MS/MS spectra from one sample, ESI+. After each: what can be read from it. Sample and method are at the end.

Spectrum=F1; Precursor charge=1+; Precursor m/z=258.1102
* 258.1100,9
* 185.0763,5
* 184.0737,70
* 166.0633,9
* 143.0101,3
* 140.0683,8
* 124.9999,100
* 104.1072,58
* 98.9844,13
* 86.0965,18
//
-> Glycero-3-phosphocholine, C8H20NO6P, [M+H]+, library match (level 2). SMILES C[N+](C)(C)CCOP(=O)([O-])OCC(O)CO. Retention time: 0.2 min.
Peak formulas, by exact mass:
- 86.0965 = C5H12N+
- 98.9844 = H4O4P+
- 104.1072 = C5H14NO+ choline
- 124.9999 = C2H6O4P+
- 166.0633 = C5H13NO3P+ (piece *P(=O)([O-])OCC[N+](C)(C)C)
- 184.0737 = C5H15NO4P+ phosphocholine head group
- 258.1100 = precursor

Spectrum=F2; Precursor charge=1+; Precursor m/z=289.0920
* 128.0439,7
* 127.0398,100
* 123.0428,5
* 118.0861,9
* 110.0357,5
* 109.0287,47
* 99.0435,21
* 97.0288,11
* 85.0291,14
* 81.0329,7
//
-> The ion is C12H17O8+. Estimated probability 1.00. Retention time: 0.3 min.
Peak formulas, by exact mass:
- 81.0329 = C5H5O+
- 85.0291 = C4H5O2+
- 97.0288 = C5H5O2+
- 99.0435 = C5H7O2+
- 109.0287 = C6H5O2+
- 127.0398 = C6H7O3+

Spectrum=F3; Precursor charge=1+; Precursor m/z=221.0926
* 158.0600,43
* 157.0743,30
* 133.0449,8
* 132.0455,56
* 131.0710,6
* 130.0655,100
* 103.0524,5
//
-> Ion C11H13N2O3+, likely [M+H]+ of C11H12N2O3; structure open. Estimated probability 0.97. Retention time: 0.4 min.
Structure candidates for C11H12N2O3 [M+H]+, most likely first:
- Oxindolylalanine, NC(CC1C(=O)Nc2ccccc21)C(=O)O, p=39%
- 2-amino-3-(3-hydroxyindol-3-yl)propanoic acid, NC(CC1(O)C=Nc2ccccc21)C(=O)O, p=5%
- 2-(3-amino-2-oxo-3,4-dihydro-1H-quinolin-4-yl)acetic acid, NC1C(=O)Nc2ccccc2C1CC(=O)O, p=4%
- NC1CC2(O)C(O)c3ccccc3N2C1=O (in silico), p=3%
- none of these, p=49%
Peak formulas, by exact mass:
- 130.0655 = C9H8N+
- 132.0455 = C8H6NO+
- 158.0600 = C10H8NO+

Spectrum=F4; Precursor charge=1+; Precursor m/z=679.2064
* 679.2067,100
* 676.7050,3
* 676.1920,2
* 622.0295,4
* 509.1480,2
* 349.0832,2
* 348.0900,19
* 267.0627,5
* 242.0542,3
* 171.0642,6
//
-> Ion C26H40NaO19+, likely [M+Na]+ of C26H40O19; structure open. This ion alone may not settle the call. Estimated probability 0.92. Retention time: 0.5 min.
Peak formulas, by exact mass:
- 242.0542 = C12H11NaO4+•
- 509.1480 = C18H30NaO15+
- 679.2067 = precursor

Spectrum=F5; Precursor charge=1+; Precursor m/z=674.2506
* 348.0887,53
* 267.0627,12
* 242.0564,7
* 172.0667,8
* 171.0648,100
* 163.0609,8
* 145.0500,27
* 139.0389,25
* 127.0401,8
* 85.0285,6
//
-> Ion C26H44NO19+, likely [M+NH4]+ of C26H40O19; structure open. Estimated probability 0.98. Retention time: 0.5 min.
Peak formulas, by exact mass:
- 85.0285 = C4H5O2+
- 139.0389 = C7H7O3+
- 145.0500 = C6H9O4+
- 163.0609 = C6H11O5+
- 171.0648 = C8H11O4+

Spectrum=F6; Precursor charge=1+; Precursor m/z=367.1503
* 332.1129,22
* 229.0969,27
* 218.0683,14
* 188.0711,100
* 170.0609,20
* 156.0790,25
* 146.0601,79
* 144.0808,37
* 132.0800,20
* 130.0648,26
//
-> [M+H]+ of C17H22N2O7. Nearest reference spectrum 1-beta-D-Glucopyranosyl-L-tryptophan, NC(Cc1cn(C2OC(CO)C(O)C(O)C2O)c2ccccc12)C(=O)O; the fit is partial, so an isomer is as likely. Retention time: 0.9 min.
Peak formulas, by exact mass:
- 130.0648 = C9H8N+
- 132.0800 = C9H10N+
- 144.0808 = C10H10N+
- 146.0601 = C9H8NO+
- 170.0609 = C11H8NO+
- 188.0711 = C11H10NO2+
- 218.0683 = C11H10N2O3+•
- 229.0969 = C13H13N2O2+
- 332.1129 = C17H18NO6+

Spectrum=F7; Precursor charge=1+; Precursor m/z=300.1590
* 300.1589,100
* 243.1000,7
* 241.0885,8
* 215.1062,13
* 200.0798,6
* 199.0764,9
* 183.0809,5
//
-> The ion is C18H22NO3+. Likely class: Morphinans. Estimated probability 1.00. Retention time: 1.3 min.
Peak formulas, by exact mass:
- 183.0809 = C13H11O+
- 199.0764 = C13H11O2+
- 215.1062 = C14H15O2+
- 300.1589 = precursor

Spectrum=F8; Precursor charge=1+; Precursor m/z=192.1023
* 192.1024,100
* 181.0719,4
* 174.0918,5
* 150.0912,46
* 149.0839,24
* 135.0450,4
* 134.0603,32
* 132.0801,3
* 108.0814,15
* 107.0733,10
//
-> The ion is C11H14NO2+. Likely class: Pyridines and derivatives. Estimated probability 1.00. Retention time: 2.7 min.
Peak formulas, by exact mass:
- 107.0733 = C7H9N+•
- 108.0814 = C7H10N+
- 132.0801 = C9H10N+
- 134.0603 = C8H8NO+
- 135.0450 = C8H7O2+
- 149.0839 = C9H11NO+•
- 150.0912 = C9H12NO+
- 174.0918 = C11H12NO+
- 192.1024 = precursor

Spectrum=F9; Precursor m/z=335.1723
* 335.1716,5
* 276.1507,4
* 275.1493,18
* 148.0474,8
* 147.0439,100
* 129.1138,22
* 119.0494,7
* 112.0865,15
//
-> No confident match or formula. Retention time: 3.2 min.

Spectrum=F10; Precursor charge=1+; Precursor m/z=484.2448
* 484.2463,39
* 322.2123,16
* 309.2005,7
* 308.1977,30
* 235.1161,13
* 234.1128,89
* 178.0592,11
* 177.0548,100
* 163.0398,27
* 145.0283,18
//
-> Level 3: related to the [M+H]+ ion of Di-feruloyl-spermidine, COc1cc(C=CC(=O)NCCCCNCCCNC(=O)C=Cc2ccc(O)c(OC)c2)ccc1O, with -CH2 (-14.0157 Da). Likely C26H33N3O6, observed as [M+H]+. Most simply one CH2 fewer (demethylated form or lower homolog), position undetermined. The link is tentative. Retention time: 3.7 min.
Peak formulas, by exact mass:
- 145.0283 = C9H5O2+
- 163.0398 = C9H7O3+
- 177.0548 = C10H9O3+
- 234.1128 = C13H16NO3+
- 308.1977 = C16H26N3O3+
- 322.2123 = C17H28N3O3+
- 484.2463 = precursor

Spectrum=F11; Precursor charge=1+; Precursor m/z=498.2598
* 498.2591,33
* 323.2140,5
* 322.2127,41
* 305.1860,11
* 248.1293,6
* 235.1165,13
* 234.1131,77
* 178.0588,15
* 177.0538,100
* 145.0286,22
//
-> Putatively Di-feruloyl-spermidine (C27H35N3O6, [M+H]+): COc1cc(C=CC(=O)NCCCCNCCCNC(=O)C=Cc2ccc(O)c(OC)c2)ccc1O. Class: Phenols. Retention time: 4.0 min.
Peak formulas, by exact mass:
- 145.0286 = C9H5O2+
- 177.0538 = C10H9O3+ feruloyl acylium
- 234.1131 = C13H16NO3+ (piece *CCCNC(=O)C=Cc1ccc(O)c(OC)c1)
- 305.1860 = C17H25N2O3+
- 322.2127 = C17H28N3O3+
- 498.2591 = precursor

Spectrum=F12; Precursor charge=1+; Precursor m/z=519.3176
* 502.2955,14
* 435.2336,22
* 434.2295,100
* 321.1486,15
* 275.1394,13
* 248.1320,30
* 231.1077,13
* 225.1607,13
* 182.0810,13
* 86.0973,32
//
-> Ion C27H43N4O6+, likely [M+H]+ of C27H42N4O6; structure open. Estimated probability 0.92. Retention time: 4.0 min.
Peak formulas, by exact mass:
- 86.0973 = C5H12N+
- 182.0810 = C9H12NO3+
- 225.1607 = C12H21N2O2+
- 275.1394 = C15H19N2O3+
- 434.2295 = C22H32N3O6+

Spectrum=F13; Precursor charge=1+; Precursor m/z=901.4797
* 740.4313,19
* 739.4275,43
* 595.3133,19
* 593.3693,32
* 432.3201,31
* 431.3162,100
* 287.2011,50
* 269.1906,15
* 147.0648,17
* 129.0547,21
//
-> The ion is C45H73O18+. Likely class: Steroids and steroid derivatives. Estimated probability 0.97. Retention time: 4.4 min.
Structure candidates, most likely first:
- CC(CCC1(O)OC2CC3C4CC=C5CC(O)CC(OC6OC(CO)C(O)C(O)C6O)C5(C)C4CCC3(C)C2C1C)COC1OC(CO)C(O)C(O)C1OC1OC(C)C(O)C(O)C1O as [M+H-H2O]+, p=15%
- CC(CCC1(O)OC2CC3C4CC=C5CC(O)CC(OC6OC(CO)C(O)C(O)C6OC6OC(C)C(O)C(O)C6O)C5(C)C4CCC3(C)C2C1C)COC1OC(CO)C(O)C(O)C1O as [M+H-H2O]+, p=9%
- CC(CCC1(O)OC2CC3C4=CC=C5CC(OC6OC(CO)C(O)C(O)C6OC6OC(C)C(O)C(O)C6O)CCC5(C)C4CCC3(C)C2C1C)COC1OC(CO)C(O)C(O)C1O as [M+H]+, p=8%
- CC1CCC2(OC1)OC1CC3C4CC=C5CC(OC6OC(CO)C(O)C(OC7OC(CO)C(O)C(O)C7O)C6OC6OC(C)C(O)C(O)C6O)CC(O)C5(C)C4CCC3(C)C1C2C as [M+H]+, p=4%
- CC(CCC1(O)OC2CC3C4CC=C5CC(OC6OC(CO)C(O)C(O)C6OC6OC(C)C(O)C(O)C6O)CC(O)C5(C)C4CCC3(C)C2C1C)COC1OC(CO)C(O)C(O)C1O as [M+H-H2O]+ (in silico), p=3%
- none of these, p=61%
Peak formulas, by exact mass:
- 129.0547 = C6H9O3+
- 147.0648 = C6H11O4+
- 269.1906 = C19H25O+
- 287.2011 = C19H27O2+
- 431.3162 = C27H43O4+
- 593.3693 = C33H53O9+
- 595.3133 = C31H47O11+
- 739.4275 = C39H63O13+

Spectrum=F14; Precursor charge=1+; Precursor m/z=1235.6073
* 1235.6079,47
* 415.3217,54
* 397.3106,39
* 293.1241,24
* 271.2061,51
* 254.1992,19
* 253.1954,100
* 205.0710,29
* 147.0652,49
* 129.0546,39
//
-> The ion is C59H95O27+. Likely class: Steroids and steroid derivatives. Estimated probability 0.97. Retention time: 4.5 min.
Structure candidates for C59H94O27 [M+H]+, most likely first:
- CC(=O)OCC1OC(OC2CCC3(C)C(=CCC4C3CCC3(C)C4CC4OC(CCC(C)COC5OC(CO)C(O)C(O)C5O)=C(C)C43)C2)C(OC2OC(C)C(O)C(O)C2O)C(OC2OC(C)C(OC3OC(CO)C(O)C(O)C3O)C(O)C2O)C1O, p=30%
- none of these, p=70%
Peak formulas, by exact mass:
- 129.0546 = C6H9O3+
- 147.0652 = C6H11O4+
- 205.0710 = C8H13O6+
- 253.1954 = C19H25+
- 271.2061 = C19H27O+
- 293.1241 = C12H21O8+
- 397.3106 = C27H41O2+
- 415.3217 = C27H43O3+
- 1235.6079 = precursor

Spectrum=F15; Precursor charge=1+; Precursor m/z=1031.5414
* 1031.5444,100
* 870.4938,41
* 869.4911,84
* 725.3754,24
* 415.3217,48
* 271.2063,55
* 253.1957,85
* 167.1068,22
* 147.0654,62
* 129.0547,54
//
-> The ion is C51H83O21+. Likely class: Steroids and steroid derivatives. Estimated probability 1.00. Retention time: 4.6 min.
Peak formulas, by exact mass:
- 129.0547 = C6H9O3+
- 147.0654 = C6H11O4+
- 167.1068 = C10H15O2+
- 253.1957 = C19H25+
- 271.2063 = C19H27O+
- 415.3217 = C27H43O3+
- 725.3754 = C37H57O14+
- 869.4911 = C45H73O16+
- 1031.5444 = precursor

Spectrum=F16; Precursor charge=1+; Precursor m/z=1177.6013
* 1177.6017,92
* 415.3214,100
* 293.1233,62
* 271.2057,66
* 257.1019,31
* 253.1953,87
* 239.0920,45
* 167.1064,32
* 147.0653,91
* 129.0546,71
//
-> The ion is C57H93O25+. Likely class: Steroids and steroid derivatives. Estimated probability 0.99. Retention time: 4.7 min.
Structure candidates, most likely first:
- CC1=C(CCC(C)COC2OC(CO)C(O)C(O)C2O)OC2CC3C4CC=C5CC(OC6OC(CO)C(OC7OC(C)C(OC8OC(C)C(O)C(O)C8O)C(O)C7O)C(O)C6OC6OC(C)C(O)C(O)C6O)CCC5(C)C4CCC3(C)C12 as [M+H]+, p=30%
- CC1CCC2(OC1)OC1CC3C4CC=C5CC(OC6OC(CO)C(OC7OC(C)C(OC8OC(C)C(O)C(O)C8OC8OC(CO)C(O)C(O)C8O)C(O)C7O)C(O)C6OC6OC(C)C(O)C(O)C6O)CCC5(C)C4CCC3(C)C1C2C as [M+H]+, p=16%
- Dichotomin, CC(CCC1(O)OC2CC3C4CC=C5CC(OC6OC(CO)C(OC7OC(C)C(OC8OC(C)C(O)C(O)C8O)C(O)C7O)C(O)C6OC6OC(C)C(O)C(O)C6O)CCC5(C)C4CCC3(C)C2C1C)COC1OC(CO)C(O)C(O)C1O as [M+H-H2O]+, p=5%
- none of these, p=49%
Peak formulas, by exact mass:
- 129.0546 = C6H9O3+
- 147.0653 = C6H11O4+
- 167.1064 = C10H15O2+
- 239.0920 = C12H15O5+
- 253.1953 = C19H25+
- 257.1019 = C12H17O6+
- 271.2057 = C19H27O+
- 293.1233 = C12H21O8+
- 415.3214 = C27H43O3+
- 1177.6017 = precursor

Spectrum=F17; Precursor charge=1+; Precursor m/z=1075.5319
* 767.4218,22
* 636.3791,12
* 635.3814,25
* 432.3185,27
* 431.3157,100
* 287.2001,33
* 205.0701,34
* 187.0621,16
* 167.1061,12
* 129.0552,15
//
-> The ion is C52H83O23+. Likely class: Steroids and steroid derivatives. Estimated probability 0.90. Retention time: 4.9 min.
Peak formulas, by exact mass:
- 129.0552 = C6H9O3+
- 167.1061 = C10H15O2+
- 205.0701 = C8H13O6+
- 287.2001 = C19H27O2+
- 431.3157 = C27H43O4+
- 767.4218 = C40H63O14+

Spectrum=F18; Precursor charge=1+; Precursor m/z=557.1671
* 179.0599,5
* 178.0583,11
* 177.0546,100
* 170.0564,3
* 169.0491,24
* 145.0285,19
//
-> The ion is C28H29O12+. Estimated probability 0.91. Retention time: 5.5 min.
Peak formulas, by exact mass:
- 145.0285 = C9H5O2+
- 169.0491 = C8H9O4+
- 177.0546 = C10H9O3+

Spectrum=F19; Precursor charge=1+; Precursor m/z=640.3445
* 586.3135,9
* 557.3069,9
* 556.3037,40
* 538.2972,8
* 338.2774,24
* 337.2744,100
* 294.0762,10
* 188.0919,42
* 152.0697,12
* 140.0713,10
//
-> Ion C29H55NO12P+, likely [M+H]+ of C29H54NO12P; structure open. Likely class: Glycerophospholipids. Estimated probability 0.98. Retention time: 6.7 min.
Structure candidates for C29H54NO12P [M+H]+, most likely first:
- CCCCCC=CCC=CCCCCCCCC(=O)OCC(O)COP(=O)(O)OCCNCC1(O)OCC(O)C(O)C1O, p=44%
- CCCCCC=CCC=CCCCCCCCC(=O)OC(CO)COP(=O)(O)OCCNCC1(O)OCC(O)C(O)C1O, p=27%
- Hexosyl LPE 18:2, CCCCCC=CCC=CCCCCCCCC(=O)OC(CO)COP(=O)(O)OCCNC1OC(CO)C(O)C(O)C1O, p=6%
- none of these, p=23%
Peak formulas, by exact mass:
- 140.0713 = C7H10NO2+
- 152.0697 = C8H10NO2+
- 188.0919 = C8H14NO4+
- 294.0762 = C17H12NO4+
- 337.2744 = C21H37O3+
- 556.3037 = C28H47NO8P+
- 586.3135 = C29H49NO9P+

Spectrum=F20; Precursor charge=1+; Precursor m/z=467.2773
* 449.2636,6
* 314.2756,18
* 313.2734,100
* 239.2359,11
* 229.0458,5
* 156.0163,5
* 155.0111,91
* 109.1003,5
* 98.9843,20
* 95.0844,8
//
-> The ion is C22H44O8P+. Likely class: Glycerophospholipids. Estimated probability 0.95. Retention time: 7.1 min.
Peak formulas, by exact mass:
- 98.9843 = H4O4P+
- 109.1003 = C8H13+
- 155.0111 = C3H8O5P+
- 313.2734 = C19H37O3+

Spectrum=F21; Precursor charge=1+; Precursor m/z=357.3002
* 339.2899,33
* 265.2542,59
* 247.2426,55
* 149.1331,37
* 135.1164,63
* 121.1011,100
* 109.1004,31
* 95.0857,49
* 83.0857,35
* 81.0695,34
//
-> C21H40O4, seen as [M+H]+: MG 18:1. Compound class: monoacylglycerol. Retention time: 7.6 min.
Peak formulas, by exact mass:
- 81.0695 = C6H9+
- 83.0857 = C6H11+
- 95.0857 = C7H11+
- 109.1004 = C8H13+
- 121.1011 = C9H13+
- 135.1164 = C10H15+
- 149.1331 = C11H17+
- 247.2426 = C18H31+
- 339.2899 = C21H39O3+

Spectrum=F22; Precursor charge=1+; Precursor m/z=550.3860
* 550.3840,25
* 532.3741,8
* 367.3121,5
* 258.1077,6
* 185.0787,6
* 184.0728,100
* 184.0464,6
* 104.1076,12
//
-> Level 3: LPC 20:1 | C28H56NO7P | [M+H]+. The chain is known only by its carbons and double bonds. Retention time: 7.8 min.
Peak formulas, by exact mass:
- 104.1076 = C5H14NO+
- 184.0728 = C5H15NO4P+
- 550.3840 = precursor

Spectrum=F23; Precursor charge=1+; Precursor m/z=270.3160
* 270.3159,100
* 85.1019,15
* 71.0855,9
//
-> The ion is C18H40N+. Likely class: Organonitrogen compounds. Estimated probability 1.00. Retention time: 7.8 min.
Peak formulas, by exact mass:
- 71.0855 = C5H11+
- 85.1019 = C6H13+
- 270.3159 = precursor

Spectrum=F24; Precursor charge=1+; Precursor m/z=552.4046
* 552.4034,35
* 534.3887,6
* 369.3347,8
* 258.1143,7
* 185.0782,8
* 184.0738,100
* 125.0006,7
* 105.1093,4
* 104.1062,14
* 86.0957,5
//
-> Fragments are those of a lysophosphatidylcholine. Mass fits LPC 20:0, C28H58NO7P, as [M+H]+. Retention time: 8.3 min.
Peak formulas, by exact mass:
- 86.0957 = C5H12N+
- 104.1062 = C5H14NO+
- 125.0006 = C2H6O4P+
- 184.0738 = C5H15NO4P+
- 552.4034 = precursor

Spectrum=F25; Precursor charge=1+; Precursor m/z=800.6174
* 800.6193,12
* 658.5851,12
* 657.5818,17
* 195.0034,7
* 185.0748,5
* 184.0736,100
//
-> The ion is C45H87NO8P+. Likely class: Glycerophospholipids. Estimated probability 0.98. Retention time: 8.3 min.
Peak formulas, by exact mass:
- 184.0736 = C5H15NO4P+
- 657.5818 = C43H77O4+
- 800.6193 = precursor

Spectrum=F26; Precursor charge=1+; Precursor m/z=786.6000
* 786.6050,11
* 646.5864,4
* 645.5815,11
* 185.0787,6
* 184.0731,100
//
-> The ion is C44H85NO8P+. Likely class: Glycerophospholipids. Estimated probability 1.00. Retention time: 8.4 min.
Peak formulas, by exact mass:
- 184.0731 = C5H15NO4P+
- 645.5815 = C42H77O4+
- 786.6050 = precursor

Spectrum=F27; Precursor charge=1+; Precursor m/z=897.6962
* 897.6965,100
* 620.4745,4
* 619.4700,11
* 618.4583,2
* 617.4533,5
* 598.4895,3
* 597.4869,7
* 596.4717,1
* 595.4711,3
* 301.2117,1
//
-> Ion C57H94NaO6+, likely [M+Na]+ of C57H94O6; structure open. Likely class: Glycerolipids. Estimated probability 0.96. Retention time: 8.6 min.
Peak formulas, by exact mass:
- 617.4533 = C39H62NaO4+
- 619.4700 = C39H64NaO4+
- 897.6965 = precursor

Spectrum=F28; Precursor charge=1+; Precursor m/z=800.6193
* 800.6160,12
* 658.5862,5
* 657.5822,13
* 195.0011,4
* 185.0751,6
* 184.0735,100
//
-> The ion is C45H87NO8P+. Likely class: Glycerophospholipids. Estimated probability 1.00. Retention time: 8.8 min.
Peak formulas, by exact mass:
- 184.0735 = C5H15NO4P+
- 657.5822 = C43H77O4+
- 800.6160 = precursor

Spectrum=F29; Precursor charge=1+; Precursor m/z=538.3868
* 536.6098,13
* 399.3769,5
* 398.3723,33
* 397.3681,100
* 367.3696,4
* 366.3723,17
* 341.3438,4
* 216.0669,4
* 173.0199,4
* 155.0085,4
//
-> Lipid: LPE 22:0 (C27H56NO7P, [M+H]+). Retention time: 8.9 min.
Peak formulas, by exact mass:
- 366.3723 = C24H48NO+
- 397.3681 = C25H49O3+

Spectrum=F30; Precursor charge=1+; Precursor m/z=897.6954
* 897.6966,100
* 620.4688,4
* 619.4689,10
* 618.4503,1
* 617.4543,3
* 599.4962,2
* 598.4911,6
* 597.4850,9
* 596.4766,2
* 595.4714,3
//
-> Ion C57H94NaO6+, likely [M+Na]+ of C57H94O6; structure open. Likely class: Glycerolipids. Estimated probability 0.96. Retention time: 9.1 min.
Peak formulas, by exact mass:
- 596.4766 = C37H65NaO4+•
- 597.4850 = C37H66NaO4+
- 617.4543 = C39H62NaO4+
- 619.4689 = C39H64NaO4+
- 897.6966 = precursor

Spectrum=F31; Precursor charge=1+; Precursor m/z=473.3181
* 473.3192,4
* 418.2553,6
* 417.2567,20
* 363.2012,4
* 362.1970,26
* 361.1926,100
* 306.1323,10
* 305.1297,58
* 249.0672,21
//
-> Ion C29H46O3P+, likely [M+H]+ of C29H45O3P; structure open. Likely class: Benzene and substituted derivatives. Estimated probability 0.94. Retention time: 9.8 min.
Structure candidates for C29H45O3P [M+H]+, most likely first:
- CC(C)(C)c1ccc(OP(C)(=O)Oc2ccc(C(C)(C)C)cc2C(C)(C)C)c(C(C)(C)C)c1, p=25%
- bis(2,4-ditert-butylphenyl) methyl phosphite, COP(Oc1ccc(C(C)(C)C)cc1C(C)(C)C)Oc1ccc(C(C)(C)C)cc1C(C)(C)C, p=14%
- Cc1cc(C(C)(C)C)c(OP(O)Oc2ccc(C(C)(C)C)cc2C(C)(C)C)c(C(C)(C)C)c1, p=11%
- none of these, p=50%
Peak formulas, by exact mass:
- 249.0672 = C13H14O3P+
- 305.1297 = C17H22O3P+
- 361.1926 = C21H30O3P+
- 417.2567 = C25H38O3P+
- 473.3192 = precursor

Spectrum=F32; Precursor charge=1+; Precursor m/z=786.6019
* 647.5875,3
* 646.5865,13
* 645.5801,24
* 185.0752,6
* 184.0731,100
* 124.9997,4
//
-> The ion is C44H85NO8P+. Likely class: Glycerophospholipids. Estimated probability 1.00. Retention time: 10.1 min.
Peak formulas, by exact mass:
- 124.9997 = C2H6O4P+
- 184.0731 = C5H15NO4P+
- 645.5801 = C42H77O4+

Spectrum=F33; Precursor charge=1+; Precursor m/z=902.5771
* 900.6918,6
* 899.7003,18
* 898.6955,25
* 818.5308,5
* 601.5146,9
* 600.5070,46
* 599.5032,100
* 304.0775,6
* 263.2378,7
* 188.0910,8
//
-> The ion is C47H85NO13P+. Estimated probability 0.98. Retention time: 10.2 min.
Peak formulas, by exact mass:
- 188.0910 = C8H14NO4+
- 263.2378 = C18H31O+
- 599.5032 = C39H67O4+

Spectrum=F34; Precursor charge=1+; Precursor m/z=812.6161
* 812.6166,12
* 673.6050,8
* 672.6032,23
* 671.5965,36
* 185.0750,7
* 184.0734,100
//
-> The ion is C46H87NO8P+. Likely class: Glycerophospholipids. Estimated probability 0.92. Retention time: 10.4 min.
Peak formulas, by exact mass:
- 184.0734 = C5H15NO4P+
- 671.5965 = C44H79O4+
- 812.6166 = precursor

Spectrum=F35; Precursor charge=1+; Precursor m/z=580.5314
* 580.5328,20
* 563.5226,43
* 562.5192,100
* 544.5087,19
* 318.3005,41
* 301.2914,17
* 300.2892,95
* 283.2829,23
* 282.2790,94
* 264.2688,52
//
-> Ion C36H70NO4+, likely [M+H]+ of C36H69NO4; structure open. Estimated probability 0.99. Retention time: 10.6 min.
Peak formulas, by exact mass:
- 264.2688 = C18H34N+
- 282.2790 = C18H36NO+
- 300.2892 = C18H38NO2+
- 318.3005 = C18H40NO3+
- 544.5087 = C36H66NO2+
- 562.5192 = C36H68NO3+
- 580.5328 = precursor

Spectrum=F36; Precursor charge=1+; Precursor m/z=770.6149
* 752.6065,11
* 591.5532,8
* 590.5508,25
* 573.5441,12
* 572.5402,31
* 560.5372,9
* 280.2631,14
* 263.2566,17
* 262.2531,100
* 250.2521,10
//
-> [M+H]+ of HexCer 38:2;O3, C44H83NO9. Estimated probability 0.99. Retention time: 11.0 min.
Peak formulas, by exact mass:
- 262.2531 = C18H32N+
- 280.2631 = C18H34NO+
- 572.5402 = C38H70NO2+
- 590.5508 = C38H72NO3+

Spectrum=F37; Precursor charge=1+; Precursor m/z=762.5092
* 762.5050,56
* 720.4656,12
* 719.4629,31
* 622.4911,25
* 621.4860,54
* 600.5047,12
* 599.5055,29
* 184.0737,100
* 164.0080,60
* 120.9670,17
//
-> Precursor ion composition C43H73NO8P+; no structure assigned. Retention time: 13.1 min.
Peak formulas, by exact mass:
- 184.0737 = C5H15NO4P+
- 599.5055 = C39H67O4+
- 762.5050 = precursor

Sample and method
Source given for the study: food metagenome
Instrument: maXis
Extract: ethanol-water
Method: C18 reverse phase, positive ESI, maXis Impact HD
Material: food
Title: GFOP - Food - Plate1-26;28
Tags: Food, Global FoodOmics, GFOP, Beverage
